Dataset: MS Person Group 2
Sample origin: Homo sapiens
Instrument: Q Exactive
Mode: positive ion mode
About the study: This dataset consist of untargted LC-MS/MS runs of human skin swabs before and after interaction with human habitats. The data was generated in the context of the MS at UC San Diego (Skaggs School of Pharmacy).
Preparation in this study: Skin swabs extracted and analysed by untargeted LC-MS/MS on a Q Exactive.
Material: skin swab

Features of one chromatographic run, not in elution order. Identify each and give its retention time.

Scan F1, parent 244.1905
81.0704:9[C6H9+] 83.0860:10[C6H11+] 97.1015:16[C7H13+] 107.0857:9[C8H11+] 125.0961:14 163.1479:15[C12H19+] 180.1745:27[C12H22N+] 189.1119:10 226.1798:100[C13H24NO2+] 227.1831:19
What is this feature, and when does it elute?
C13H26NO3+; most likely C13H25NO3 as [M+H]+. No structure assigned. Class: Fatty Acyls. (p = 0.96). It comes off at 226 s.
Ranked candidates for C13H25NO3 [M+H]+: 13-amino-13-oxotridecanoic acid, NC(=O)CCCCCCCCCCCC(=O)O (in silico), p=0.21; something else, p=0.79

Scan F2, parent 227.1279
93.0703:22[C7H9+] 95.0860:29[C7H11+] 107.0858:24[C8H11+] 109.1014:26[C8H13+] 121.1013:18[C9H13+] 135.1168:52[C10H15+] 145.1011:25[C11H13+] 163.1116:81[C11H15O+] 181.1221:17[C11H17O2+] 227.1275:100[C12H19O4+ (precursor)]
Annotation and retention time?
Ion formula C12H19O4+; adduct and structure open. (p = 1.00). It comes off at 207 s.

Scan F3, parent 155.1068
81.0704:10[C6H9+] 85.0290:33[C4H5O2+] 93.0704:19[C7H9+] 95.0860:100[C7H11+] 99.0808:21[C6H11O+] 109.1015:46[C8H13+] 119.0857:13[C9H11+] 127.1118:12[C8H15O+] 137.0961:14[C9H13O+] 155.1066:11[C9H15O2+ (precursor)]
Which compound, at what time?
Ion formula C9H15O2+; adduct and structure open. (p = 1.00). It comes off at 209 s.

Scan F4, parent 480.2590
85.0290:8[C4H5O2+] 107.0495:100[C7H7O+] 108.0528:8 133.0648:7[C9H9O+] 137.0597:10 147.0803:8[C10H11O+] 189.1273:24[C13H17O+] 283.1690:43[C19H23O2+] 284.1724:10
Annotation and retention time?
Level 3: C25H34O8 | [M+NH4]+ | 2-[1,7-bis(4-hydroxyphenyl)heptan-3-yloxy]-6-(hydroxymethyl)oxane-3,4,5-triol or isomer | OCC1OC(OC(CCCCc2ccc(O)cc2)CCc2ccc(O)cc2)C(O)C(O)C1O. Class: Phenylpropanoids and polyketides / Diarylheptanoids. It comes off at 203 s.

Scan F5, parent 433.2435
97.1015:54[C7H13+] 107.0858:16[C8H11+] 125.0961:85 171.1014:19[C9H15O3+] 189.1119:86[C9H17O4+] 227.1275:100[C12H19O4+] 245.1380:96[C12H21O5+] 246.1414:16 397.2214:16[C21H33O7+] 415.2320:31[C21H35O8+]
What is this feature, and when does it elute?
Tentative composition C21H37O9+. It comes off at 240 s.

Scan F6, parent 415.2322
83.0861:24[C6H11+] 97.1016:83[C7H13+] 107.0858:23[C8H11+] 125.0962:100 167.0701:23[C9H11O3+] 171.1015:12[C9H15O3+] 181.0494:14[C9H9O4+] 189.1120:71[C9H17O4+] 227.1275:39[C12H19O4+] 415.2324:38[C21H35O8+ (precursor)]
Annotation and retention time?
Ion formula C21H35O8+; adduct and structure open. (p = 0.94). It comes off at 238 s.

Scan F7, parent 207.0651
106.0416:13[C7H6O+•] 119.0493:21[C8H7O+] 121.0649:19[C8H9O+] 147.0439:25[C9H7O2+] 149.0596:31[C9H9O2+] 151.0752:15[C9H11O2+] 164.0466:26[C9H8O3+•] 177.0544:13[C10H9O3+] 179.0701:33[C10H11O3+] 207.0650:100[C11H11O4+ (precursor)]
Annotation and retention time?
Ion formula C11H11O4+; adduct and structure open. (p = 1.00). It comes off at 228 s.

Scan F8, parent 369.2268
81.0704:36[C6H9+] 83.0860:24[C6H11+] 95.0859:32[C7H11+] 97.1016:57[C7H13+] 99.0444:26[C5H7O2+] 107.0858:32[C8H11+] 125.0962:93 153.0909:32[C9H13O2+] 189.1120:80[C9H17O4+] 369.2273:100[C20H33O6+ (precursor)]
Identity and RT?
Ion formula C20H33O6+; adduct and structure open. (p = 1.00). It comes off at 228 s.

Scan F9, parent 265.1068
117.0701:13[C9H9+] 145.0648:43[C10H9O+] 173.0597:100[C11H9O2+] 174.0631:14 190.0624:25[C11H10O3+•] 203.0703:17[C12H11O3+] 205.0859:77[C12H13O3+] 206.0892:13 217.0858:54[C13H13O3+] 218.0893:9
Identity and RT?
Ion formula C14H17O5+; adduct and structure open. (p = 1.00). It comes off at 199 s.

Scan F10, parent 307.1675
107.0495:100[C7H7O+] 131.0492:78[C9H7O+] 132.0525:9 133.0647:25[C9H9O+] 147.0803:16[C10H11O+] 159.0803:22[C11H11O+] 173.0960:37[C12H13O+] 187.1116:32[C13H15O+] 213.1272:17[C15H17O+] 307.1682:22[C21H23O2+ (precursor)]
Which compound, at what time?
Ion formula C21H23O2+; adduct and structure open. (p = 0.98). It comes off at 198 s.

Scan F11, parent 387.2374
79.0548:21[C6H7+] 83.0860:26[C6H11+] 97.1016:88[C7H13+] 107.0858:30[C8H11+] 125.0962:100 143.1065:13[C8H15O2+] 171.1014:14[C9H15O3+] 189.1119:67[C9H17O4+] 227.1275:14[C12H19O4+] 387.2372:50[C20H35O7+ (precursor)]
What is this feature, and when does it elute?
Ion formula C20H35O7+; adduct and structure open. (p = 1.00). It comes off at 229 s.

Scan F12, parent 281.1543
93.0704:8[C7H9+] 99.0445:11[C5H7O2+] 107.0495:100[C7H7O+] 133.0648:52[C9H9O+] 147.0804:30[C10H11O+] 161.0960:15[C11H13O+] 181.0495:14 187.1117:31[C13H15O+] 223.1311:8 265.1430:9
Which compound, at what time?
Ion formula C19H21O2+; adduct and structure open. (p = 0.98). It comes off at 193 s.

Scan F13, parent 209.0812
93.0703:39[C7H9+] 95.0859:34[C7H11+] 106.0416:29[C7H6O+•] 107.0858:29[C8H11+] 121.0649:42[C8H9O+] 135.1168:39 145.1011:26 149.0596:100[C9H9O2+] 153.0908:32[C9H13O2+] 163.1116:34
Identity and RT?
Ion formula C11H13O4+; adduct and structure open. (p = 1.00). It comes off at 207 s.

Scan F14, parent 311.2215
93.0704:15[C7H9+] 99.0445:19[C5H7O2+] 107.0859:24[C8H11+] 123.0806:21 125.0962:23 127.1118:22[C8H15O+] 151.0390:100[C8H7O3+] 155.1066:17[C9H15O2+] 189.1275:14 275.2048:19
Identity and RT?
Ion formula C18H31O4+; adduct and structure open. (p = 0.99). It comes off at 195 s.

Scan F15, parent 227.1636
95.0860:39[C7H11+] 99.0445:62[C5H7O2+] 107.0858:41[C8H11+] 109.1015:100[C8H13+] 123.0806:76 125.0962:40 149.1325:38[C11H17+] 151.1117:48[C10H15O+] 167.1430:49[C11H19O+] 209.1534:72[C13H21O2+]
What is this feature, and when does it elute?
C13H23O3+; most likely C13H22O3 as [M+H]+. No structure assigned. (p = 0.97). It comes off at 233 s.

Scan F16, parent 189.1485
79.0548:15[C6H7+] 81.0704:11[C6H9+] 83.0861:35[C6H11+] 97.1016:100[C7H13+] 98.1048:9 107.0858:24[C8H11+] 125.0962:76 126.0995:8 133.1011:7 143.1066:11[C8H15O2+]
What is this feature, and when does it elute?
C10H21O3+; most likely C10H20O3 as [M+H]+. No structure assigned. Class: Fatty Acyls. (p = 0.99). It comes off at 220 s.

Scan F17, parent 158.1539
102.0917:34[C5H12NO+] 103.0950:2 158.1539:100[C9H20NO+ (precursor)]
What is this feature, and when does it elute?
C9H20NO+; most likely C9H19NO as [M+H]+. No structure assigned. (p = 0.95). It comes off at 243 s.

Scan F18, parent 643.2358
167.0702:100[C9H11O3+] 168.0737:11 173.0596:20[C11H9O2+] 181.0494:75[C9H9O4+] 191.0701:64[C11H11O3+] 233.0844:15 235.0959:13[C13H15O4+] 387.1430:14[C21H23O7+] 417.1540:47[C22H25O8+] 418.1576:16
Identity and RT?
C33H39O13+; most likely C33H38O13 as [M+H]+. No structure assigned. Class: Furanoid lignans. (p = 0.90). It comes off at 222 s.

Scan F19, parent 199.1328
79.0548:20[C6H7+] 81.0704:12[C6H9+] 83.0860:36[C6H11+] 93.0703:15[C7H9+] 97.1015:100[C7H13+] 98.1048:9 107.0858:42[C8H11+] 125.0961:67 126.0994:8 135.0804:16[C9H11O+]
Identity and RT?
Ion formula C11H19O3+; adduct and structure open. (p = 1.00). It comes off at 241 s.

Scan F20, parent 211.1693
93.0703:26[C7H9+] 95.0859:24[C7H11+] 99.0444:87[C5H7O2+] 107.0858:25[C8H11+] 119.0857:30 133.1012:47[C10H13+] 135.1168:100[C10H15+] 149.0596:33 153.1272:22[C10H17O+] 175.1480:65[C13H19+]
Which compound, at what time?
C13H23O2+; most likely C13H22O2 as [M+H]+. No structure assigned. (p = 0.97). It comes off at 218 s.

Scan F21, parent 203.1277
83.0861:100[C6H11+] 97.1016:32[C7H13+] 107.0858:15[C8H11+] 111.0807:73[C7H11O+] 125.0962:41 129.0911:15[C7H13O2+] 139.0753:46[C8H11O2+] 157.0859:48[C8H13O3+] 157.1221:20[C9H17O2+] 203.1275:56[C10H19O4+ (precursor)]
Which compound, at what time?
Ion formula C10H19O4+; adduct and structure open. (p = 1.00). It comes off at 216 s.

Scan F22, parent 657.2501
89.0602:4 107.0495:14[C7H7O+] 133.0649:13[C9H9O+] 149.0597:8[C9H9O2+] 157.0648:6[C11H9O+] 181.0495:100[C9H9O4+] 182.0529:10
What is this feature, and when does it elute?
Level 3: related to the [M+H]+ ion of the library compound, O=C(CCc1ccc(O)cc1)CC(CCc1ccc(O)cc1)OC1OC(COC(=O)C=Cc2ccc(O)cc2)C(O)C(O)C1O, with +H2O2 (+34.0055 Da). Formula C34H40O13, [M+H]+. Likely change: two hydroxyls across a double bond. The formula is firmer than the structure. It comes off at 205 s.

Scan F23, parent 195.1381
79.0548:32[C6H7+] 81.0704:100[C6H9+] 93.0703:71[C7H9+] 95.0859:35[C7H11+] 107.0858:36[C8H11+] 133.1011:51[C10H13+] 135.1168:53[C10H15+] 149.1324:36[C11H17+] 159.1167:33[C12H15+] 195.1377:45[C12H19O2+ (precursor)]
Identity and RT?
Ion formula C12H19O2+; adduct and structure open. (p = 1.00). It comes off at 230 s.

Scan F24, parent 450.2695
97.1016:28[C7H13+] 125.0962:47 171.1013:20[C9H15O3+] 189.1120:51[C9H17O4+] 227.1276:77[C12H19O4+] 228.1309:12 245.1381:100[C12H21O5+] 246.1414:17 397.2216:16[C21H33O7+] 415.2322:36[C21H35O8+]
Which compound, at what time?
Tentative composition C21H40NO9+. It comes off at 240 s.

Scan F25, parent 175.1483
81.0705:14[C6H9+] 95.0860:12[C7H11+] 105.0702:19[C8H9+] 107.0858:8[C8H11+] 119.0857:53[C9H11+] 120.0889:6 133.1012:61[C10H13+] 134.1045:8 147.1168:12[C11H15+] 175.1481:100[C13H19+ (precursor)]
Identity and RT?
Ion formula C13H19+; adduct and structure open. (p = 1.00). It comes off at 218 s.
Ranked candidates for C13H20O [M+H-H2O]+: 2,5,5-trimethyl-1,3,6,7-tetrahydronaphthalen-2-ol, CC1(O)CC=C2C(=CCCC2(C)C)C1, p=0.12; CC1=CC2=CC(O)CC(C)(C)C2CC1 (in silico), p=0.03; something else, p=0.85

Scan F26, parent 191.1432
107.0859:12[C8H11+] 109.1015:8[C8H13+] 121.1014:9[C9H13+] 133.1012:100[C10H13+] 134.1045:13 135.1168:10[C10H15+] 137.0961:18[C9H13O+] 149.1325:13[C11H17+] 173.1324:9[C13H17+] 191.1429:11[C13H19O+ (precursor)]
Which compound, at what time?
Ion formula C13H19O+; adduct and structure open. (p = 1.00). It comes off at 194 s.

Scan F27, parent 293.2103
93.0703:69[C7H9+] 95.0860:84[C7H11+] 99.0444:89[C5H7O2+] 99.0808:82[C6H11O+] 107.0858:100[C8H11+] 123.0806:86 125.0962:63 127.1118:74[C8H15O+] 133.1011:65[C10H13+] 147.1166:64[C11H15+]
What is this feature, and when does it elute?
Ion formula C18H29O3+; adduct and structure open. (p = 1.00). It comes off at 241 s.

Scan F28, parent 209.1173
79.0548:39[C6H7+] 81.0704:32[C6H9+] 93.0703:71[C7H9+] 95.0859:76[C7H11+] 107.0858:67[C8H11+] 121.0649:29[C8H9O+] 135.1168:100[C10H15+] 145.1011:61[C11H13+] 149.0596:68[C9H9O2+] 163.1116:89[C11H15O+]
What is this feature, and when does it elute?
Ion formula C12H17O3+; adduct and structure open. (p = 1.00). It comes off at 204 s.

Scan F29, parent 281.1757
99.0445:33[C5H7O2+] 107.0495:97[C7H7O+] 125.0962:47 127.1119:100[C8H15O+] 155.1066:56[C9H15O2+] 177.0909:54[C11H13O2+] 195.1044:30 245.1535:45[C16H21O2+] 263.1686:29 265.2272:37
Annotation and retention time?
C16H25O4+; most likely C16H24O4 as [M+H]+. No structure assigned. (p = 0.93). It comes off at 206 s.

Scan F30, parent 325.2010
93.0703:44[C7H9+] 95.0860:52[C7H11+] 97.0652:45[C6H9O+] 99.0445:57[C5H7O2+] 107.0859:53[C8H11+] 123.0806:46 127.1118:57[C8H15O+] 155.1066:51[C9H15O2+] 163.1116:100[C11H15O+] 249.1847:82[C16H25O2+]
Identity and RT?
Ion formula C18H29O5+; adduct and structure open. (p = 0.99). It comes off at 212 s.

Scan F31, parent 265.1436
85.0654:58[C5H9O+] 93.0704:68[C7H9+] 99.0445:82[C5H7O2+] 109.0652:55[C7H9O+] 123.0806:52 135.0806:45[C9H11O+] 151.0753:45[C9H11O2+] 165.0910:94[C10H13O2+] 205.1222:45[C13H17O2+] 265.1429:100[C15H21O4+ (precursor)]
Identity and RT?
Ion formula C15H21O4+; adduct and structure open. (p = 1.00). It comes off at 191 s.

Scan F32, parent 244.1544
95.0860:36[C7H11+] 109.1015:24[C8H13+] 119.0857:15[C9H11+] 125.0962:11 137.0961:25[C9H13O+] 154.1226:29[C9H16NO+] 155.1066:100[C9H15O2+] 156.1100:13 200.1644:26[C11H22NO2+] 201.1680:12
Which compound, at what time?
Ion formula C12H22NO4+; adduct and structure open. (p = 1.00). It comes off at 193 s.

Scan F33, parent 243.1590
93.0703:45[C7H9+] 97.1016:70[C7H13+] 99.0445:100[C5H7O2+] 107.0859:55[C8H11+] 125.0962:79 133.1012:92[C10H13+] 139.1117:48[C9H15O+] 173.1324:56 189.1121:63[C9H17O4+] 209.1534:50
Annotation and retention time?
C13H23O4+; most likely C13H22O4 as [M+H]+. No structure assigned. (p = 0.91). It comes off at 201 s.

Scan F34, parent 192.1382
93.0703:20[C7H9+] 105.0702:22[C8H9+] 107.0858:13[C8H11+] 119.0493:100[C8H7O+] 133.0648:23[C9H9O+] 133.1012:21[C10H13+] 135.1168:32[C10H15+] 147.1168:23[C11H15+] 161.0596:36 192.1381:92[C12H18NO+ (precursor)]
Annotation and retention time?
Ion formula C12H18NO+; adduct and structure open. (p = 1.00). It comes off at 236 s.

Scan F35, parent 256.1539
81.0704:9[C6H9+] 95.0860:12[C7H11+] 99.0808:7[C6H11O+] 105.0339:40[C7H5O+] 117.0912:10[C6H13O2+] 135.1185:7 163.0753:100[C10H11O2+] 164.0787:14 212.2007:20 239.1679:7
What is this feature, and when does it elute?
C13H22NO4+; most likely C13H18O4 as [M+NH4]+. No structure assigned. Class: Benzene and substituted derivatives. (p = 0.99). It comes off at 231 s.

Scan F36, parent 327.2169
95.0860:43[C7H11+] 99.0444:75[C5H7O2+] 127.1118:60[C8H15O+] 137.0596:45[C8H9O2+] 155.1066:46[C9H15O2+] 163.1116:96[C11H15O+] 205.1222:99 223.1326:100[C13H19O3+] 249.1846:57[C16H25O2+] 291.1946:69[C18H27O3+]
Annotation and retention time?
Ion formula C18H31O5+; adduct and structure open. (p = 0.96). It comes off at 219 s.
